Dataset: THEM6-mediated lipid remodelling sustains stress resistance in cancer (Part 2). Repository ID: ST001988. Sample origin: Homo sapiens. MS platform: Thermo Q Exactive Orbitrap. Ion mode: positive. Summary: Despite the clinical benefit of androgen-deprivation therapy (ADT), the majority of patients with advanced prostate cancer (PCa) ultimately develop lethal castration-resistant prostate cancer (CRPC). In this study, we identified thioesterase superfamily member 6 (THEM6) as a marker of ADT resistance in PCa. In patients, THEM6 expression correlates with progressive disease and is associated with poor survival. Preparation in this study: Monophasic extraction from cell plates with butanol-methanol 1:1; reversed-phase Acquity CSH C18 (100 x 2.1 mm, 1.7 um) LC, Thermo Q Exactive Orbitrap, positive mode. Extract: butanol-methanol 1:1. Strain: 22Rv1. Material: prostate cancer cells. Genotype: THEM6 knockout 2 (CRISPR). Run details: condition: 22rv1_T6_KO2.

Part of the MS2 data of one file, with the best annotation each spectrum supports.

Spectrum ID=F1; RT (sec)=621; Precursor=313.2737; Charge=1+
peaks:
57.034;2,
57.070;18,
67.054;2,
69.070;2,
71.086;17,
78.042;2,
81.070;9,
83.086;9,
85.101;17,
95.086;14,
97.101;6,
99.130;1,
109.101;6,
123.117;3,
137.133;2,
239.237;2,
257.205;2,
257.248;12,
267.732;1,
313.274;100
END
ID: Composition C19H37O3+; not identified further. Likely class: Glycerolipids. May be an in-source fragment. (p = 1.00).
Fragment ions: 57.034 = C3H5O+; 57.070 = C4H9+; 67.054 = C5H7+; 69.070 = C5H9+; 71.086 = C5H11+; 81.070 = C6H9+; 83.086 = C6H11+; 85.101 = C6H13+; 95.086 = C7H11+; 97.101 = C7H13+; 109.101 = C8H13+; 123.117 = C9H15+ loss of C10H22O3; 137.133 = C10H17+ loss of C9H20O3; 239.237 = C16H31O+ loss of C3H6O2; 257.248 = C16H33O2+ loss of C3H4O; 313.274 = C19H37O3+ precursor

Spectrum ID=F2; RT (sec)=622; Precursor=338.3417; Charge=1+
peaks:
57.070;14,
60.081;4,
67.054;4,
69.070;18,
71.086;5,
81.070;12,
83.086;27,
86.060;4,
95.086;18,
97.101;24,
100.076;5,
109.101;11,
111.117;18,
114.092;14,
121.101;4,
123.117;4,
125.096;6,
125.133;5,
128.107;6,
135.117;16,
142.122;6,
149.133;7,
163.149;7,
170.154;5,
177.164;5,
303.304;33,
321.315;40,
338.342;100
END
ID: Ion C22H44NO+, likely [M+H]+ of C22H43NO; structure open. Likely class: Fatty Acyls. (p = 0.97).
Fragment ions: 57.070 = C4H9+; 60.081 = C3H10N+; 67.054 = C5H7+; 69.070 = C5H9+; 71.086 = C5H11+; 81.070 = C6H9+; 83.086 = C6H11+; 86.060 = C4H8NO+; 95.086 = C7H11+; 97.101 = C7H13+; 100.076 = C5H10NO+; 109.101 = C8H13+; 111.117 = C8H15+; 114.092 = C6H12NO+; 121.101 = C9H13+; 123.117 = C9H15+; 125.096 = C8H13O+; 125.133 = C9H17+; 128.107 = C7H14NO+; 135.117 = C10H15+; 142.122 = C8H16NO+ loss of C14H28; 149.133 = C11H17+ loss of C11H27NO; 163.149 = C12H19+ loss of C10H25NO; 170.154 = C10H20NO+ loss of C12H24; 177.164 = C13H21+ loss of C9H23NO; 303.304 = C22H39+ loss of H2O + NH3; 321.315 = C22H41O+ loss of NH3; 338.342 = C22H44NO+ precursor

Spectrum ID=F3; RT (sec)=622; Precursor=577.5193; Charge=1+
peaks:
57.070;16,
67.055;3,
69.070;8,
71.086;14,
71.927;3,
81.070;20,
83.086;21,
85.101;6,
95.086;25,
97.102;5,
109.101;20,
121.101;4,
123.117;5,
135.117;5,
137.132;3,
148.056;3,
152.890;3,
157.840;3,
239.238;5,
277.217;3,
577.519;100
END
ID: Composition C37H69O4+; not identified further. Likely class: Glycerolipids. (p = 1.00).
Fragment ions: 57.070 = C4H9+; 67.055 = C5H7+; 69.070 = C5H9+; 71.086 = C5H11+; 81.070 = C6H9+; 83.086 = C6H11+; 85.101 = C6H13+; 95.086 = C7H11+; 97.102 = C7H13+; 109.101 = C8H13+; 121.101 = C9H13+; 123.117 = C9H15+; 135.117 = C10H15+; 137.132 = C10H17+; 239.238 = C16H31O+; 277.217 = C18H29O2+; 577.519 = C37H69O4+ precursor

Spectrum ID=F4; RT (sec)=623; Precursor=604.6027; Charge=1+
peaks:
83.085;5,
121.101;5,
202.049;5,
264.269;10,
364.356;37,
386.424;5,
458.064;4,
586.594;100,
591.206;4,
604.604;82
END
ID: Composition C40H78NO2+; not identified further. (p = 0.99).
Fragment ions: 83.085 = C6H11+; 121.101 = C9H13+; 264.269 = C18H34N+; 364.356 = C24H46NO+; 586.594 = C40H76NO+ loss of H2O; 604.604 = C40H78NO2+ precursor

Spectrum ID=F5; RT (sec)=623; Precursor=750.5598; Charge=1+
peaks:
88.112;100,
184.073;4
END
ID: Unassigned.

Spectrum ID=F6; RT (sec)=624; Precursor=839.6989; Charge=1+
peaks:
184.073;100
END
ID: sphingomyelin; SM 44:3;O2; C49H95N2O6P; [M+H]+.
Fragment ions: 184.073 = C5H15NO4P+

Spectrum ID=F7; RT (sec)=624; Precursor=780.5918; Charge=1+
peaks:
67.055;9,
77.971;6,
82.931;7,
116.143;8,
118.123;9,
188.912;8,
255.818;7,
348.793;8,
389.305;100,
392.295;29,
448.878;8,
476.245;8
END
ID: Composition C45H83NO7P+; not identified further. Likely class: Glycerophospholipids. (p = 1.00).
Fragment ions: 67.055 = C5H7+; 116.143 = C7H18N+; 118.123 = C6H16NO+; 389.305 = C25H41O3+; 392.295 = C27H38NO+

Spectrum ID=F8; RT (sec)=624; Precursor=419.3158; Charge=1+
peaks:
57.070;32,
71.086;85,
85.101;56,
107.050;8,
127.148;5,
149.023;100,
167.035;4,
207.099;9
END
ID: Precursor ion composition C26H43O4+; no structure assigned.
Fragment ions: 57.070 = C4H9+; 71.086 = C5H11+; 85.101 = C6H13+; 107.050 = C7H7O+; 127.148 = C9H19+; 149.023 = C8H5O3+; 167.035 = C8H7O4+

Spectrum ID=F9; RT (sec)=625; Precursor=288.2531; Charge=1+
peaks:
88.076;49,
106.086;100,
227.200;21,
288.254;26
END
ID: Lauryl diethanolamide, CCCCCCCCCCCC(=O)N(CCO)CCO or a close isomer (C16H33NO3, [M+H]+). (p = 0.99).
Chance of each structure for C16H33NO3 [M+H]+: 0.16 Lauryl diethanolamide, CCCCCCCCCCCC(=O)N(CCO)CCO; 0.84 other
Fragment ions: 88.076 = C4H10NO+; 106.086 = C4H12NO2+ loss of C12H22O; 227.200 = C14H27O2+ loss of C2H7NO; 288.254 = C16H34NO3+ precursor

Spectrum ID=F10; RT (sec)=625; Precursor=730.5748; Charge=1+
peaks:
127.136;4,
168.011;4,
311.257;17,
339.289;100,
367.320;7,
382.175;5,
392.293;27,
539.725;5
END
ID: Composition C41H81NO7P+; not identified further. Likely class: Glycerophospholipids. (p = 1.00).
Fragment ions: 311.257 = C19H35O3+; 339.289 = C21H39O3+; 367.320 = C23H43O3+; 392.293 = C20H43NO4P+

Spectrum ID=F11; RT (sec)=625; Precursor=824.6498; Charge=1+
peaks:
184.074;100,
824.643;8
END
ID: ether phosphatidylcholine; PC O-40:4; C48H90NO7P; [M+H]+.
Fragment ions: 184.074 = C5H15NO4P+

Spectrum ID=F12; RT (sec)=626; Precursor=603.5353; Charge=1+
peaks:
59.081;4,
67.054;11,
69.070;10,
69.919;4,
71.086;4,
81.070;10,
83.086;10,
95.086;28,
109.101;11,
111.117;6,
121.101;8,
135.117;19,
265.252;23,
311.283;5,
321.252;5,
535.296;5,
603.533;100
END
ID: Composition C39H71O4+; not identified further. (p = 1.00).
Fragment ions: 67.054 = C5H7+; 69.070 = C5H9+; 71.086 = C5H11+; 81.070 = C6H9+; 83.086 = C6H11+; 95.086 = C7H11+; 109.101 = C8H13+; 111.117 = C8H15+; 121.101 = C9H13+; 135.117 = C10H15+; 265.252 = C18H33O+; 603.533 = C39H71O4+ precursor

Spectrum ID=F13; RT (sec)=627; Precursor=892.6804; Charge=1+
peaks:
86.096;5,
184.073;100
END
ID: Fragments are those of a phosphatidylcholine. Mass fits PC 44:5, C52H94NO8P, as [M+H]+.
Fragment ions: 86.096 = C5H12N+; 184.073 = C5H15NO4P+

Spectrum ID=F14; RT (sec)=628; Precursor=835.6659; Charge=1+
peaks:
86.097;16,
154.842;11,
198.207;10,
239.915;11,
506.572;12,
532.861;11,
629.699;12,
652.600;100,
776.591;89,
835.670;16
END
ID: [M+Na]+ of SM 42:2;O2, C47H93N2O6P. (p = 0.91).
Fragment ions: 86.097 = C5H12N+; 629.699 = C45H89+; 776.591 = C44H84NNaO6P+ loss of C3H9N; 835.670 = C47H93N2NaO6P+ precursor

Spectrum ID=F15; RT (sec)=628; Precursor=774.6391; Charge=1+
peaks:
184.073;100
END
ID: [M+H]+ of PC O-36:1, C44H88NO7P (rule-based lipid annotation).
Fragment ions: 184.073 = C5H15NO4P+

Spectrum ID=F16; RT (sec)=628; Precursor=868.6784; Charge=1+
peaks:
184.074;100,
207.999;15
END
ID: [M+H]+ of PC 42:3, C50H94NO8P (rule-based lipid annotation). Sum composition; the individual chains are not resolved.
Fragment ions: 184.074 = C5H15NO4P+

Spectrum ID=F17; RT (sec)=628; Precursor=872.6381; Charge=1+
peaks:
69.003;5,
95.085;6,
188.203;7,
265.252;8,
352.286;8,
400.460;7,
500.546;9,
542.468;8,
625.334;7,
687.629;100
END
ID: PS 42:2, C48H90NO10P, [M+H]+; phosphatidylserine by its class-specific fragments. Sum composition; the individual chains are not resolved.
Fragment ions: 95.085 = C7H11+; 265.252 = C18H33O+; 352.286 = C21H38NO3+; 542.468 = C32H65NO3P+; 687.629 = C45H83O4+ loss of C3H8NO6P

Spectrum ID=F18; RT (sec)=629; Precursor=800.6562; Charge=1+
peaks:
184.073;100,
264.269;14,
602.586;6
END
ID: Lipid: PC O-38:2 (C46H90NO7P, [M+H]+).
Fragment ions: 184.073 = C5H15NO4P+; 264.269 = C18H34N+; 602.586 = C40H76NO2+ loss of C6H15O5P

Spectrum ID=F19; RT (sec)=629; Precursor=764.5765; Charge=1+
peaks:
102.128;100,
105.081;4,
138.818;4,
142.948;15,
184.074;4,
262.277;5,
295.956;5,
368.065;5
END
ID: Not annotated.

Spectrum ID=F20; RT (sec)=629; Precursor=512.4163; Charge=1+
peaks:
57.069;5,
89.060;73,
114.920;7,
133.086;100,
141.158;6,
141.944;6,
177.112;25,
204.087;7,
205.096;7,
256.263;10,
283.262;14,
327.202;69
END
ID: Ion C26H58NO8+, likely [M+NH4]+ of C26H54O8; structure open. Likely class: Organooxygen compounds. (p = 0.94).
Chance of each structure for C26H54O8 [M+NH4]+: 0.30 Dodecylheptaglycol, CCCCCCCCCCCCOCCOCCOCCOCCOCCOCCOCCO; 0.05 CCCCCCCCCCC(C)OCCOCCOCCOCCOCCOCCOCCO (in silico); 0.65 other
Fragment ions: 57.069 = C4H9+; 89.060 = C4H9O2+; 133.086 = C6H13O3+; 177.112 = C8H17O4+; 204.087 = C8H14NO5+; 256.263 = C16H34NO+; 327.202 = C14H31O8+ loss of C12H27N
